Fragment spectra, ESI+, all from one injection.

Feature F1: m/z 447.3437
strong (>30%): 149.023 [C8H5O3+]
medium (5-30%): 289.289 177.055 167.034 [C8H7O4+] 163.149 141.165 139.075 99.116 [C7H15+] 89.060 85.101 [C6H13+] 71.086 [C5H11+]
weak (<5%): 445.372 431.344 363.252 307.292 228.143 181.089 168.037 167.071 155.090 151.075 150.031 148.815 140.078 133.085 131.085 121.027 119.085 97.099 97.065 96.093 91.983 91.053 73.047 59.059 55.054
-> C28H46O4, [M+H]+: CC(CCC(=O)OCC=CCO)C1CCC2C3CCC4CC(O)CCC4(C)C3CCC12C or an isomer (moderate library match). Ambiguous: CC(CCC(=O)OCC=CCO)C1CCC2C3C(O)CC4CCCCC4(C)C3CCC12C fits too. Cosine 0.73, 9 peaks. Elutes at 15.9 min.

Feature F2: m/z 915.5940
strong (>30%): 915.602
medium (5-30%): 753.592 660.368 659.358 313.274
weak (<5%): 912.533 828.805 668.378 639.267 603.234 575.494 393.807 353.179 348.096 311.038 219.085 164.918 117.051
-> Unassigned. Elutes at 16.0 min.

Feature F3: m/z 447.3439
strong (>30%): 149.023 [C8H5O3+]
medium (5-30%): 447.340 240.919 195.071 178.097 178.059 167.032 165.163 [C12H21+] 165.052 163.150 151.077 150.024 137.059 [C8H9O2+] 111.041 99.117 [C7H15+] 95.085 [C7H11+] 93.069 [C7H9+] 85.100 [C6H13+] 71.086 [C5H11+] 70.099 59.061 57.072 55.017 [C3H3O+]
weak (<5%): 429.325 396.346 221.118 [C13H17O3+] 199.147 [C15H19+] 177.057 167.068 162.051 149.057 140.114 81.069 [C6H9+] 72.088 58.074 55.053
-> The ion is C28H47O4+. Class: Benzene and substituted derivatives. Elutes at 15.9 min.

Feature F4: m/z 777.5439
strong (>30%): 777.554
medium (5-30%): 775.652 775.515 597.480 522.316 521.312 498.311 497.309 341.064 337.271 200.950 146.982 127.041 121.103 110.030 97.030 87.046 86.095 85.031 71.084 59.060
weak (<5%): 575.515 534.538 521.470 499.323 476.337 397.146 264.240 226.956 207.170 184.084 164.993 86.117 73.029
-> Unknown. Elutes at 16.4 min.

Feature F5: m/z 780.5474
strong (>30%): 780.553 [precursor] 146.982 [C2H5NaO4P+]
medium (5-30%): 721.482 598.505 597.486 575.506 184.073 87.098 86.096 [C5H12N+] 83.085 [C6H11+] 81.071 [C6H9+]
weak (<5%): 723.477 722.481 599.489 598.536 576.568 576.514 524.306 521.321 502.329 468.246 [C22H40NNaO6P+] 415.167 275.250 264.235 240.247 239.242 239.181 221.223 189.165 153.127 148.002 147.018 [C3H9NaO3P+] 134.103 97.103 89.056 57.070 [C4H9+]
-> C42H80NNaO8P+; most likely C42H80NO8P as [M+Na]+. No structure assigned. Class: Glycerophospholipids. Elutes at 16.3 min.

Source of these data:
Organism: Nepenthes x ventrata
Acquired on: Bruker Daltonics maXis series
Extract: non-polar (MTBE)
Treatment: untreated (no prey)
Method: diluted 1:10 injection, positive mode
Time: 0 h
Material: leaf blade
Dataset: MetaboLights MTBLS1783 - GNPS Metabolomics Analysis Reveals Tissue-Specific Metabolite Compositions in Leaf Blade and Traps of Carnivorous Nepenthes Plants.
